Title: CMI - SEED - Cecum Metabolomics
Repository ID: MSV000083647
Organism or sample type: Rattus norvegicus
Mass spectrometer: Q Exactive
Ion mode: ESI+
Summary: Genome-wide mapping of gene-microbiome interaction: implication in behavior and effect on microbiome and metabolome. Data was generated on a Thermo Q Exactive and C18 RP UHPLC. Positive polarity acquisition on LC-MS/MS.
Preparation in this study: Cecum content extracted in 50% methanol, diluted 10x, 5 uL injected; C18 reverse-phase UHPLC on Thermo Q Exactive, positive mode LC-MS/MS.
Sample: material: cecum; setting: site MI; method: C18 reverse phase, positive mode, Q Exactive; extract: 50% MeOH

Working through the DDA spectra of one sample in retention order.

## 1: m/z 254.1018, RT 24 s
55.0547 9 C4H7+ (loss of C8H9NO5)
70.0652 4 C4H8N+ (loss of C8H8O5)
84.0806 5 C5H10N+ (loss of C7H6O5)
101.0595 14 C5H9O2+ (loss of C7H7NO3)
118.0649 16 C8H8N+ (loss of C4H8O5)
122.0596 4 C7H8NO+ (loss of C5H8O4)
124.0388 12 C6H6NO2+ (loss of C6H10O3)
134.0600 3 C8H8NO+ (loss of C4H8O4)
136.0756 3 C8H10NO+ (loss of C4H6O4)
137.0452 15 C4H9O5+ (loss of C8H7N)
140.0813 5
143.0487 10 C10H7O+ (loss of C2H9NO4)
153.0652 10
154.0494 11 C7H8NO3+ (loss of C5H8O2)
161.0589 7 C10H9O2+ (loss of C2H7NO3)
161.0706 11
162.0540 4 C9H8NO2+ (loss of C3H8O3)
162.0735 3
164.0696 4 C9H10NO2+ (loss of C3H6O3)
168.0651 8 C8H10NO3+ (loss of C4H6O2)
172.0388 9 C10H6NO2+ (loss of C2H10O3)
178.0857 28 C10H12NO2+ (loss of C2H4O3)
195.1121 3
207.0754 9
208.0608 27 C10H10NO4+ (loss of C2H6O)
208.0791 4
236.0896 12
254.1015 100 precursor
Result: Best ion formula, uncertain: C12H16NO5+.

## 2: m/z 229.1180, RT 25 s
70.0654 13 C4H8N+ (loss of C6H9NO4)
72.0808 6 C4H10N+ (loss of C6H7NO4)
81.0335 12 C5H5O+ (loss of C5H12N2O3)
83.0602 5 C4H7N2+ (loss of C6H10O4)
84.0446 2 C4H6NO+ (loss of C6H11NO3)
84.0806 7 C5H10N+ (loss of C5H7NO4)
86.0963 6 C5H12N+ (loss of C5H5NO4)
94.0649 3 C6H8N+ (loss of C4H9NO4)
98.0599 2 C5H8NO+ (loss of C5H9NO3)
99.0438 2 C5H7O2+ (loss of C5H10N2O2)
100.0759 14 C5H10NO+ (loss of C5H7NO3)
101.0594 3 C5H9O2+ (loss of C5H8N2O2)
102.0547 3 C4H8NO2+ (loss of C6H9NO2)
108.0442 2 C6H6NO+ (loss of C4H11NO3)
114.0660 12
116.0703 5 C5H10NO2+ (loss of C5H7NO2)
129.0653 3 C5H9N2O2+ (loss of C5H8O2)
132.0767 5
136.0750 5 C8H10NO+ (loss of C2H7NO3)
140.0701 6 C7H10NO2+ (loss of C3H7NO2)
142.0854 5 C7H12NO2+ (loss of C3H5NO2)
182.0807 2 C9H12NO3+ (loss of CH5NO)
182.1162 10
183.1121 13 C9H15N2O2+ (loss of CH2O2)
193.0964 6 C10H13N2O2+ (loss of 2 H2O)
194.0806 3 C10H12NO3+ (loss of H2O + NH3)
211.1073 16 C10H15N2O3+ (loss of H2O)
229.1177 100 precursor
Result: Ion formula C10H17N2O4+; adduct and structure open.

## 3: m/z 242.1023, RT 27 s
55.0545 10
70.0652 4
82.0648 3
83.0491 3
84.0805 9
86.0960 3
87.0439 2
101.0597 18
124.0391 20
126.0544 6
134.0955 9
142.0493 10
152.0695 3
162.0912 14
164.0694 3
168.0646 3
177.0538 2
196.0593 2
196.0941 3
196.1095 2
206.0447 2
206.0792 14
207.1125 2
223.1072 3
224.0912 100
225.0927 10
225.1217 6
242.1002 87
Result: Unassigned.

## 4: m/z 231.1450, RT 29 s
70.0653 1
72.0809 1
84.0807 2
91.0543 1
96.0443 11 C5H6NO+ (loss of C4H13N3O2)
97.0284 1
100.0755 1
101.0233 1
114.0661 100 C4H8N3O+ (loss of C5H11NO2)
115.0388 3
118.0860 5 C5H12NO2+ (loss of C4H7N3O)
119.0490 1
126.0911 4
137.0595 22
168.1134 3
189.1233 5 C8H17N2O3+ (loss of CH2N2)
231.1455 16 precursor
Result: C9H19N4O3+; most likely C9H18N4O3 as [M+H]+. No structure assigned. Likely class: Carboxylic acids and derivatives.
Chance of each structure for C9H18N4O3 [M+H]+: CC(C)C(NC(=O)CN(C)C(=N)N)C(=O)O, p=0.39 | CC(NC(=N)N)C(=O)NC(C(=O)O)C(C)C (in silico), p=0.07 | something else, p=0.54

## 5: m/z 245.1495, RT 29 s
55.0546 5 C4H7+ (loss of C7H14N2O4)
70.0653 3 C4H8N+ (loss of C7H13NO4)
83.0494 1 C5H7O+ (loss of C6H14N2O3)
84.0809 5 C5H10N+ (loss of C6H11NO4)
86.0600 1 C4H8NO+ (loss of C7H13NO3)
86.0962 5 C5H12N+ (loss of C6H9NO4)
100.0756 32 C5H10NO+ (loss of C6H11NO3)
101.0598 21 C5H9O2+ (loss of C6H12N2O2)
104.0704 2 C4H10NO2+ (loss of C7H11NO2)
114.0902 1
118.0860 17 C5H12NO2+ (loss of C6H9NO2)
130.0865 2 C6H12NO2+ (loss of C5H9NO2)
145.0971 3 C6H13N2O2+ (loss of C5H8O2)
150.0907 1 C9H12NO+ (loss of C2H9NO3)
159.9835 1
172.1220 1
175.0583 1
182.1171 5 C10H16NO2+ (loss of CH5NO2)
185.0429 2
198.0584 1
200.1279 13 C10H18NO3+ (loss of CH3NO)
228.1231 6 C11H18NO4+ (loss of NH3)
245.1493 100 precursor
Result: Ion formula C11H21N2O4+; adduct and structure open. Likely class: Carboxylic acids and derivatives.

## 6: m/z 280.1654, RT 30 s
55.0547 1
56.0499 2
60.0447 1
81.0337 2
84.0447 1
84.0808 100 C5H10N+ (loss of C9H12N2O3)
85.0287 1
87.0311 1
91.0541 2
101.0596 5 C5H9O2+ (loss of C9H13N3O)
120.0806 8 C8H10N+ (loss of C6H12N2O3)
130.0649 2
131.0575 4
132.0806 10 C9H10N+ (loss of C5H12N2O3)
138.0912 2
143.1176 12 C7H15N2O+ (loss of C7H7NO2)
144.0805 2
156.0811 4 C11H10N+ (loss of C3H12N2O3)
156.1022 4 C8H14NO2+ (loss of C6H8N2O)
176.0705 26 C10H10NO2+ (loss of C4H12N2O)
177.0736 1
198.0910 2
216.1025 2
234.1124 10 C13H16NO3+ (loss of CH6N2)
235.1072 11 C12H15N2O3+ (loss of C2H7N)
262.1069 10
262.1545 2
280.1648 15 precursor
Result: Ion formula C14H22N3O3+; adduct and structure open.

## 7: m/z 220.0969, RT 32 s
57.0704 3
59.0495 3
67.0547 2
69.0702 3
70.0289 2
72.0447 10 C3H6NO+ (loss of C9H8O2)
73.0286 3
85.0649 9 C5H9O+ (loss of C7H5NO2)
86.0965 2
87.0803 2
90.0550 100 C3H8NO2+ (loss of C9H6O)
95.0492 5 C6H7O+ (loss of C6H7NO2)
98.0237 7 C4H4NO2+ (loss of C8H10O)
100.0389 1
103.0753 8
113.0597 2
116.0342 17 C4H6NO3+ (loss of C8H8)
124.0756 13 C7H10NO+ (loss of C5H4O2)
132.1020 2
142.0863 7
156.1019 2
160.0975 3
166.0863 4
174.0913 3
174.1126 3
184.0968 23
202.1073 30
220.0970 14 precursor
Result: Best ion formula, uncertain: C12H14NO3+.

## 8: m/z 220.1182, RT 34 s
57.0703 2 C4H9+ (loss of C5H9NO5)
59.0495 3 C3H7O+ (loss of C6H11NO4)
67.0543 2 C5H7+ (loss of C4H11NO5)
69.0703 3 C5H9+ (loss of C4H9NO5)
70.0290 2 C3H4NO+ (loss of C6H14O4)
72.0447 8 C3H6NO+ (loss of C6H12O4)
73.0288 2 C3H5O2+ (loss of C6H13NO3)
85.0650 8 C5H9O+ (loss of C4H9NO4)
86.0965 2 C5H12N+ (loss of C4H6O5)
87.0805 3 C5H11O+ (loss of C4H7NO4)
90.0550 100 C3H8NO2+ (loss of C6H10O3)
91.0582 1
95.0492 4 C6H7O+ (loss of C3H11NO4)
98.0235 7 C4H4NO2+ (loss of C5H14O3)
100.0392 2 C4H6NO2+ (loss of C5H12O3)
103.0754 8 C5H11O2+ (*C(O)C(C)(C)CO)
113.0595 2 C6H9O2+ (loss of C3H9NO3)
114.0664 1
116.0342 16 C4H6NO3+ (*C(=O)NCCC(=O)O)
124.0756 11 C7H10NO+ (loss of C2H8O4)
142.0862 8 C7H12NO2+ (loss of C2H6O3)
160.0968 2 C7H14NO3+ (*CNC(=O)C(O)C(C)(C)CO)
166.0865 3 C9H12NO2+ (loss of 3 H2O)
174.1125 3 C8H16NO3+ (loss of CH2O2)
184.0968 23 C9H14NO3+ (loss of 2 H2O)
202.1073 32 C9H16NO4+ (loss of H2O)
203.1112 1
220.1182 26 precursor
Result: C9H17NO5, seen as [M+H]+. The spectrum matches pantothenic acid, CC(C)(CO)C(O)C(=O)NCCC(=O)O (MSI level 2). Compound class: Organooxygen compounds.

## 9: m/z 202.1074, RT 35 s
69.0700 4 C5H9+ (loss of C4H7NO4)
72.0446 4 C3H6NO+ (loss of C6H10O3)
73.0288 7 C3H5O2+ (loss of C6H11NO2)
85.0648 4 C5H9O+ (loss of C4H7NO3)
86.0964 6 C5H12N+ (loss of C4H4O4)
87.0812 4 C5H11O+ (loss of C4H5NO3)
95.0492 5 C6H7O+ (loss of C3H9NO3)
98.0236 29 C4H4NO2+ (loss of C5H12O2)
100.0392 6 C4H6NO2+ (loss of C5H10O2)
116.0341 23 C4H6NO3+ (loss of C5H10O)
122.1151 4
124.0755 34 C7H10NO+ (loss of C2H6O3)
142.0862 28 C7H12NO2+ (loss of C2H4O2)
156.1384 14
160.0969 4 C7H14NO3+ (loss of C2H2O)
184.0968 27 C9H14NO3+ (loss of H2O)
202.1071 100 precursor
Result: Ion formula C9H16NO4+; adduct and structure open.

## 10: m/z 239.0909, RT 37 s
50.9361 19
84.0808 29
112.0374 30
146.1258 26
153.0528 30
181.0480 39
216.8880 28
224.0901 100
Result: Not annotated.

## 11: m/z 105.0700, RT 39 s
53.0391 5 C4H5+ (loss of C4H4)
58.0655 1
60.0813 1
64.9276 1
78.9973 1
79.0544 24 C6H7+ (loss of C2H2)
80.0576 1
95.0491 4
97.0076 4
103.0542 18
105.0699 100 precursor
Result: Ion formula C8H9+; adduct and structure open.

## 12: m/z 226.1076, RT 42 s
55.0547 10 C4H7+ (loss of C7H9NO4)
59.0495 1
82.0652 5 C5H8N+ (loss of C6H8O4)
83.0493 4 C5H7O+ (loss of C6H9NO3)
100.0755 2 C5H10NO+ (loss of C6H6O3)
101.0597 13 C5H9O2+ (loss of C6H7NO2)
126.0549 35 C6H8NO2+ (loss of C5H8O2)
127.0390 4 C6H7O3+ (loss of C5H9NO)
127.0582 1
138.0913 1
163.0394 1
166.0862 2 C9H12NO2+ (loss of C2H4O2)
208.0968 6 C11H14NO3+ (loss of H2O)
226.1074 100 precursor
Result: C11H16NO4+; most likely C11H15NO4 as [M+H]+. No structure assigned.
Chance of each structure for C11H15NO4 [M+H]+: 5-(3-hydroxy-2-methyl-4-oxo-1-pyridinyl)pentanoic acid, Cc1c(O)c(=O)ccn1CCCCC(=O)O, p=0.17 | Cc1cc(O)cc(=O)n1CCCCC(=O)O (in silico), p=0.06 | something else, p=0.77
